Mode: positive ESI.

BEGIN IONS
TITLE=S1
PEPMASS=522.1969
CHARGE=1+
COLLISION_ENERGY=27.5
89.0390 48 C7H5+
107.0494 32
117.0337 171 C8H5O+
137.0598 40 C8H9O2+
145.0283 424 C9H5O2+
149.0597 73 C9H9O2+
177.0545 999 C10H9O3+
211.1699 42 C13H23O2+
END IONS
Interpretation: Composition C25H32NO11+; not identified further.

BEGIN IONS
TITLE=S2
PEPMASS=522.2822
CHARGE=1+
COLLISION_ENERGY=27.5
55.0551 127 C4H7+
57.0343 71 C3H5O+
67.0550 267 C5H7+
69.0706 153 C5H9+
79.0548 72 C6H7+
81.0705 252 C6H9+
83.0861 84 C6H11+
88.0397 70 C3H6NO2+
91.0546 52 C7H7+
93.0703 61 C7H9+
95.0860 199 C7H11+
97.1016 33
98.9845 59 H4O4P+
105.0700 43 C8H9+
107.0856 39
109.1013 86 C8H13+
119.0855 31
121.1012 44 C9H13+
123.1168 35
133.1011 31
184.0734 37
337.2732 999 C21H37O3+
338.2766 35
END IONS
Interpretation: Composition C24H45NO9P+; not identified further. Class: Glycerophospholipids.

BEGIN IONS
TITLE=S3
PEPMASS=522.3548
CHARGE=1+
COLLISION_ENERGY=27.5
60.0815 186 C3H10N+
71.0736 72
86.0969 486 C5H12N+
98.9844 34
104.1073 953 C5H14NO+
124.9998 289 C2H6O4P+
184.0731 999 C5H15NO4P+
504.3438 91 C26H51NO6P+ loss of H2O
522.3542 245 C26H53NO7P+ (precursor)
END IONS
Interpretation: LPC 18:1, C26H52NO7P, [M+H]+; lysophosphatidylcholine by its class-specific fragments. The chain is known only by its carbons and double bonds.

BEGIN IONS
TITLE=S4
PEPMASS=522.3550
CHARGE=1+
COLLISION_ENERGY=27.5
60.0816 59 C3H10N+
86.0969 301 C5H12N+
104.1073 31
124.9999 219 C2H6O4P+
184.0731 999 C5H15NO4P+
END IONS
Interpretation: LPC 18:1, C26H52NO7P, [M+H]+; lysophosphatidylcholine by its class-specific fragments. The chain is known only by its carbons and double bonds.

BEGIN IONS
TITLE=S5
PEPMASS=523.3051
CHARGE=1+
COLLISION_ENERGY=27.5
67.0549 601 C5H7+
79.0548 449 C6H7+
81.0705 876 C6H9+
91.0548 698 C7H7+
93.0702 917 C7H9+
95.0858 802 C7H11+
105.0702 824 C8H9+
107.0858 827 C8H11+
109.1016 374 C8H13+
119.0857 994 C9H11+
121.1012 934 C9H13+
123.1170 374 C9H15+
129.0698 372 C10H9+
131.0856 650 C10H11+
133.1014 907 C10H13+
137.0594 690 C8H9O2+
143.0854 808 C11H11+
145.1007 999 C11H13+
147.1167 631 C11H15+
155.0857 346 C12H11+
157.1010 836 C12H13+
159.1169 619 C12H15+
171.0807 420 C12H11O+
171.1167 623 C13H15+
173.0965 390 C12H13O+
173.1323 491 C13H17+
183.1166 400 C14H15+
185.1326 649 C14H17+
197.1323 352 C15H17+
213.1275 760 C15H17O+
227.1438 475 C16H19O+
231.1375 639 C15H19O2+
417.2784 376 C29H37O2+
427.2625 345 C30H35O2+ loss of C2H8O4
445.2737 812 C30H37O3+ loss of C2H6O3
523.3037 815 C32H43O6+ (precursor)
END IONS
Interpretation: Best ion formula, uncertain: C32H43O6+.

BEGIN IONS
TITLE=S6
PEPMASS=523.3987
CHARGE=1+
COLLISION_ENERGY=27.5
55.0550 165 C4H7+
57.0343 65 C3H5O+
57.0707 395 C4H9+
67.0550 302 C5H7+
69.0706 116 C5H9+
71.0862 325 C5H11+
79.0548 163 C6H7+
81.0341 390 C5H5O+
81.0705 395 C6H9+
83.0498 77 C5H7O+
83.0861 295 C6H11+
85.0289 231 C4H5O2+
85.1017 148 C6H13+
91.0547 199 C7H7+
93.0703 108 C7H9+
95.0496 179 C6H7O+
95.0859 324 C7H11+
97.1016 93 C7H13+
105.0702 145 C8H9+
109.1013 139 C8H13+
111.0807 76 C7H11O+
119.0857 122 C9H11+
121.1013 65 C9H13+
123.1169 57 C9H15+
129.0701 73 C10H9+
131.0856 76 C10H11+
133.1009 63 C10H13+
147.1168 111 C11H15+
157.1009 75 C12H13+
175.1119 106 C12H15O+
193.1222 440 C12H17O2+
211.1327 503 C12H19O3+
239.2366 91 C16H31O+
267.1586 53 C15H23O4+
313.2730 57 C19H37O3+
523.3989 999 C31H55O6+ (precursor)
END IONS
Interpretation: Best ion formula, uncertain: C31H55O6+.

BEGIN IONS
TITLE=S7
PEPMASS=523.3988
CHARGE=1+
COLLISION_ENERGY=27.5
55.0550 179 C4H7+
57.0343 216 C3H5O+
57.0707 632 C4H9+
67.0550 410 C5H7+
69.0705 205 C5H9+
71.0862 498 C5H11+
79.0549 190 C6H7+
81.0341 999 C5H5O+
81.0706 476 C6H9+
83.0861 373 C6H11+
85.0291 74 C4H5O2+
85.1018 188 C6H13+
91.0547 202 C7H7+
93.0703 101 C7H9+
95.0495 326 C6H7O+
95.0859 413 C7H11+
97.1016 109 C7H13+
105.0702 206 C8H9+
109.0654 82 C7H9O+
109.1016 108 C8H13+
111.0806 168 C7H11O+
119.0857 161 C9H11+
121.1019 87 C9H13+
129.0697 144 C10H9+
131.0857 133 C10H11+
147.1168 142 C11H15+
168.1096 80
175.1115 173 C12H15O+
193.1219 627 C12H17O2+
211.1328 182 C12H19O3+
239.2363 76 C16H31O+
267.1594 886 C15H23O4+
313.2734 974 C19H37O3+
316.3841 69
505.3900 619 C31H53O5+ loss of H2O
523.3976 516 C31H55O6+ (precursor)
END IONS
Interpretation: C31H55O6+; most likely C31H54O6 as [M+H]+. No structure assigned.

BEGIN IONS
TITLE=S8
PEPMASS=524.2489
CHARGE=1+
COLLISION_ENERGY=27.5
85.0290 129 C4H5O2+
97.0289 36
103.0545 73 C8H7+
105.0703 33
121.0651 31
122.0365 50
131.0491 97 C9H7O+
133.0648 232 C9H9O+
135.0803 56 C9H11O+
137.0596 999 C8H9O2+
151.0752 61 C9H11O2+
163.0753 430 C10H11O2+
295.1326 204
327.1587 308 C20H23O4+
END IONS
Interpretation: C26H38NO10+; most likely C26H34O10 as [M+NH4]+. No structure assigned.

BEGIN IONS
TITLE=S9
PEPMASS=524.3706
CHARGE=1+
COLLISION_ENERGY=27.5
57.0706 43 C4H9+
60.0815 159 C3H10N+
71.0736 58
71.0863 32
86.0969 497 C5H12N+
98.9845 36
104.1073 975 C5H14NO+
124.9998 285 C2H6O4P+
184.0731 999 C5H15NO4P+
506.3589 75 C26H53NO6P+ loss of H2O
524.3692 299 C26H55NO7P+ (precursor)
END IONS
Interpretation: lysophosphatidylcholine; LPC 18:0; C26H54NO7P; [M+H]+. The spectrum gives chain length, not branching or attachment site.

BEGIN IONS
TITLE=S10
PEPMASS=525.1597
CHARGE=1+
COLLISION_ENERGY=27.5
83.0498 190 C5H7O+
103.0546 243 C8H7+
111.0444 141 C6H7O2+
121.0282 115 C7H5O2+
131.0492 448 C9H7O+
135.0440 127 C8H7O2+
137.0598 186 C8H9O2+
139.0390 119 C7H7O3+
145.0285 157 C9H5O2+
153.0699 113 C12H9+
159.0440 185 C10H7O2+
163.0389 507 C9H7O3+
163.0751 173 C10H11O2+
165.0695 178 C13H9+
175.0751 134 C11H11O2+
177.0547 325 C10H9O3+
179.0337 396 C9H7O4+
181.0645 271 C13H9O+
189.0545 999 C11H9O3+
191.0704 239 C11H11O3+
203.0700 300 C12H11O3+
219.0650 324 C12H11O4+
225.0905 136 C15H13O2+
227.0701 153 C14H11O3+
231.0651 212 C13H11O4+
241.0853 308 C15H13O3+
251.0702 110 C16H11O3+
253.0859 287 C16H13O3+
265.0493 187 C16H9O4+
269.0806 436 C16H13O4+
279.0646 212 C17H11O4+
287.0909 196 C16H15O5+
297.0753 835 C17H13O5+
315.0855 486 C17H15O6+
333.0964 658 C17H17O7+
525.1595 148 C24H29O13+ (precursor)
END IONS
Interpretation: Best ion formula, uncertain: C24H29O13+.

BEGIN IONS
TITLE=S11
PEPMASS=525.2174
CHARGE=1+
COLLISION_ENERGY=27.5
67.0550 115 C5H7+
69.0345 32
79.0549 33
81.0706 126 C6H9+
85.0290 128 C4H5O2+
91.0547 36
93.0704 56 C7H9+
95.0859 59 C7H11+
97.0289 44 C5H5O2+
109.1015 520 C8H13+
125.0596 73 C7H9O2+
137.0597 47 C8H9O2+
137.0961 720 C9H13O+
145.0496 55 C6H9O4+
147.0440 40 C9H7O2+
155.1065 317 C9H15O2+
163.0389 53 C9H7O3+
165.0910 451 C10H13O2+
183.1017 208 C10H15O3+
201.1120 999 C10H17O4+
219.1218 42 C10H19O5+
END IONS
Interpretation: Composition C22H37O14+; not identified further.

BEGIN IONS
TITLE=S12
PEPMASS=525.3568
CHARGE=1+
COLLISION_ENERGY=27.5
55.0550 132 C4H7+
67.0550 247 C5H7+
69.0706 103 C5H9+
79.0548 193 C6H7+
81.0705 222 C6H9+
83.0861 73 C6H11+
91.0547 195 C7H7+
93.0703 143 C7H9+
95.0860 162 C7H11+
105.0702 164 C8H9+
107.0858 76 C8H11+
117.0700 91 C9H9+
119.0856 123 C9H11+
129.0700 183 C10H9+
131.0854 154 C10H11+
133.1011 85 C10H13+
141.0698 85 C11H9+
143.0854 181 C11H11+
145.1010 123 C11H13+
155.0853 206 C12H11+
157.1011 181 C12H13+
167.0855 103 C13H11+
169.1010 229 C13H13+
171.1169 142 C13H15+
181.1013 138 C14H13+
183.1167 189 C14H15+
185.1322 100 C14H17+
195.1166 137 C15H15+
197.1323 136 C15H17+
209.1322 122 C16H17+
223.1483 74 C17H19+
415.2971 91
433.3098 274 C30H41O2+ loss of C3H8O3
451.3201 145 C30H43O3+ loss of C3H6O2
507.3459 161 C33H47O4+ loss of H2O
525.3569 999 C33H49O5+ (precursor)
END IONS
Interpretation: Composition C33H49O5+; not identified further.

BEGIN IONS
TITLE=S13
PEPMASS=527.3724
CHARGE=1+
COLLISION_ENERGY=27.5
55.0551 224 C4H7+
67.0550 380 C5H7+
69.0706 113 C5H9+
79.0548 319 C6H7+
81.0341 345 C5H5O+
81.0705 334 C6H9+
83.0860 150 C6H11+
91.0547 236 C7H7+
93.0703 268 C7H9+
95.0496 112 C6H7O+
95.0860 228 C7H11+
97.1015 133 C7H13+
105.0702 208 C8H9+
107.0858 203 C8H11+
109.1014 149 C8H13+
117.0699 101 C9H9+
119.0857 158 C9H11+
121.1013 130 C9H13+
125.0962 83 C8H13O+
129.0699 96 C10H9+
131.0855 178 C10H11+
133.1012 107 C10H13+
135.1168 85 C10H15+
143.0853 71 C11H11+
145.1011 154 C11H13+
147.1166 90 C11H15+
157.1010 119 C12H13+
159.1166 95 C12H15+
171.1166 71 C13H15+
173.1324 68 C13H17+
185.1330 60 C14H17+
193.1221 168 C12H17O2+
435.3250 97 C30H43O2+ loss of C3H8O3
453.3365 100 C30H45O3+ loss of C3H6O2
471.3468 94 C30H47O4+ loss of C3H4O
527.3729 999 C33H51O5+ (precursor)
END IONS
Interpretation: Composition C33H51O5+; not identified further.

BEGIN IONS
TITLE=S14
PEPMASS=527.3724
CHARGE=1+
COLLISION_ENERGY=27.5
55.0550 173 C4H7+
67.0549 355 C5H7+
69.0706 102 C5H9+
79.0548 255 C6H7+
81.0341 223 C5H5O+
81.0704 301 C6H9+
83.0862 113 C6H11+
91.0547 233 C7H7+
93.0703 235 C7H9+
95.0495 105 C6H7O+
95.0860 195 C7H11+
97.1015 88 C7H13+
105.0702 201 C8H9+
107.0858 144 C8H11+
109.1014 126 C8H13+
117.0699 77 C9H9+
119.0856 170 C9H11+
121.1012 92 C9H13+
129.0698 83 C10H9+
131.0855 178 C10H11+
133.1009 94 C10H13+
135.1167 68 C10H15+
143.0852 92 C11H11+
145.1009 123 C11H13+
147.1168 76 C11H15+
155.0852 73 C12H11+
157.1011 115 C12H13+
159.1166 95 C12H15+
169.1009 77 C13H13+
171.1165 82 C13H15+
183.1168 66 C14H15+
193.1221 121 C12H17O2+
435.3252 110 C30H43O2+ loss of C3H8O3
453.3356 103 C30H45O3+ loss of C3H6O2
471.3472 63 C30H47O4+ loss of C3H4O
527.3726 999 C33H51O5+ (precursor)
END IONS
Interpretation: Composition C33H51O5+; not identified further.

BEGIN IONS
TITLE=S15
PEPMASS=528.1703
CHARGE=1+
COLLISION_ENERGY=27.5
83.0498 90 C5H7O+
89.0389 97 C7H5+
95.0494 91 C6H7O+
111.0442 150 C6H7O2+
117.0334 70 C8H5O+
125.0233 89 C6H5O3+
135.0436 106 C8H7O2+
139.0386 115 C7H7O3+
141.0696 99 C11H9+
145.0286 165 C9H5O2+
163.0389 999 C9H7O3+
165.0693 115 C13H9+
169.0644 130 C12H9O+
171.0648 95 C8H11O4+
181.0642 91 C13H9O+
185.0598 217 C12H9O2+
195.0430 74
197.0594 385 C13H9O2+
213.0542 543 C13H9O3+
217.0705 342 C9H13O6+
227.0697 110 C14H11O3+
231.0658 120 C13H11O4+
237.0538 99 C15H9O3+
239.0690 82
241.0490 367 C14H9O4+
255.0657 167 C15H11O4+
259.0600 534 C14H11O5+
277.0705 382 C14H13O6+
283.0597 385 C16H11O5+
292.0964 74
301.0698 263 C16H13O6+
319.0811 256 C16H15O7+
337.0912 143 C16H17O8+
447.1295 152 C22H23O10+ loss of CH7NO3
451.1233 78 C21H23O11+ loss of C2H7NO2
493.1297 250
END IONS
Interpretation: Best ion formula, uncertain: C23H30NO13+.

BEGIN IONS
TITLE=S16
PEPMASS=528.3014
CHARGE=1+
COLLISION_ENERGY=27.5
55.0184 38
55.0549 84 C4H7+
57.0342 54 C3H5O+
57.0706 105 C4H9+
61.0292 34
67.0549 74 C5H7+
69.0342 104 C4H5O+
69.0706 550 C5H9+
70.0657 46
71.0498 71 C4H7O+
71.0862 87 C5H11+
73.0291 76 C3H5O2+
73.0655 86 C4H9O+
79.0548 55 C6H7+
81.0704 78 C6H9+
83.0860 40 C6H11+
85.0289 141 C4H5O2+
89.0602 276 C4H9O2+
93.0702 61 C7H9+
95.0859 41 C7H11+
97.0287 99 C5H5O2+
105.0702 38
107.0858 48 C8H11+
111.1170 774 C8H15+
115.0392 43 C5H7O3+
121.1018 38
127.0392 40 C6H7O3+
129.1274 999 C8H17O+
133.0494 59 C5H9O4+
137.0590 45 C8H9O2+
145.0494 44 C6H9O4+
147.1165 32
199.1690 177 C12H23O2+
217.0869 31
217.1790 221 C12H25O3+
END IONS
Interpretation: C23H46NO12+; most likely C23H42O12 as [M+NH4]+. No structure assigned.

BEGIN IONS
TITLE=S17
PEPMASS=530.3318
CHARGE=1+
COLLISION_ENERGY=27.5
55.0551 240 C4H7+
57.0343 177 C3H5O+
67.0549 341 C5H7+
69.0705 84 C5H9+
71.0496 65 C4H7O+
79.0548 354 C6H7+
81.0341 757 C5H5O+
81.0705 366 C6H9+
83.0498 209 C5H7O+
83.0860 249 C6H11+
85.0289 287 C4H5O2+
91.0547 410 C7H7+
93.0703 222 C7H9+
95.0496 280 C6H7O+
95.0860 144 C7H11+
105.0700 309 C8H9+
107.0496 111 C7H7O+
107.0859 83 C8H11+
109.0650 62 C7H9O+
111.0808 153 C7H11O+
119.0856 229 C9H11+
121.1014 78 C9H13+
129.0701 142 C10H9+
131.0854 159 C10H11+
133.1013 140 C10H13+
147.1167 174 C11H15+
149.0959 54 C10H13O+
157.1010 187 C12H13+
175.1116 189 C12H15O+
193.1222 676 C12H17O2+
211.1326 999 C12H19O3+
267.1589 237 C15H23O4+
285.1693 803 C15H25O5+
459.2738 79 C27H39O6+ loss of H9NO3
477.2844 117 C27H41O7+ loss of 2 H2O + NH3
495.2935 262 C27H43O8+ loss of H2O + NH3
END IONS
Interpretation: C27H48NO9+; most likely C27H44O9 as [M+NH4]+. No structure assigned.

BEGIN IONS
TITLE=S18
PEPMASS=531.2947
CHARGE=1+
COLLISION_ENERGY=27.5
55.0550 330 C4H7+
67.0548 596 C5H7+
79.0546 406 C6H7+
81.0704 694 C6H9+
83.0495 383 C5H7O+
91.0546 602 C7H7+
93.0704 946 C7H9+
95.0496 301 C6H7O+
95.0861 999 C7H11+
105.0700 738 C8H9+
107.0857 595 C8H11+
109.0648 388 C7H9O+
109.1014 415 C8H13+
119.0854 516 C9H11+
121.1015 344 C9H13+
131.0854 621 C10H11+
133.1010 502 C10H13+
143.0850 416 C11H11+
145.1008 862 C11H13+
147.0800 319 C10H11O+
147.1165 338 C11H15+
155.0856 365 C12H11+
157.1008 536 C12H13+
159.1166 517 C12H15+
169.1012 347 C13H13+
173.0958 302 C12H13O+
183.1169 313 C14H15+
187.1113 326 C13H15O+
213.1273 323 C15H17O+
263.1640 379 C16H23O3+
431.2563 312
449.2678 387 C29H37O4+ loss of CH6O4
459.2520 571 C30H35O4+ loss of H8O4
477.2605 634
495.2727 351 C30H39O6+ loss of 2 H2O
513.2831 485 C30H41O7+ loss of H2O
END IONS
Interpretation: Composition C30H43O8+; not identified further.

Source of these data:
Study organism: Kadsura longipedunculata
MS platform: Q Exactive
Dataset: Reference metabolome of Kadsura longipedunculata, several tissues, redundant spectra removed
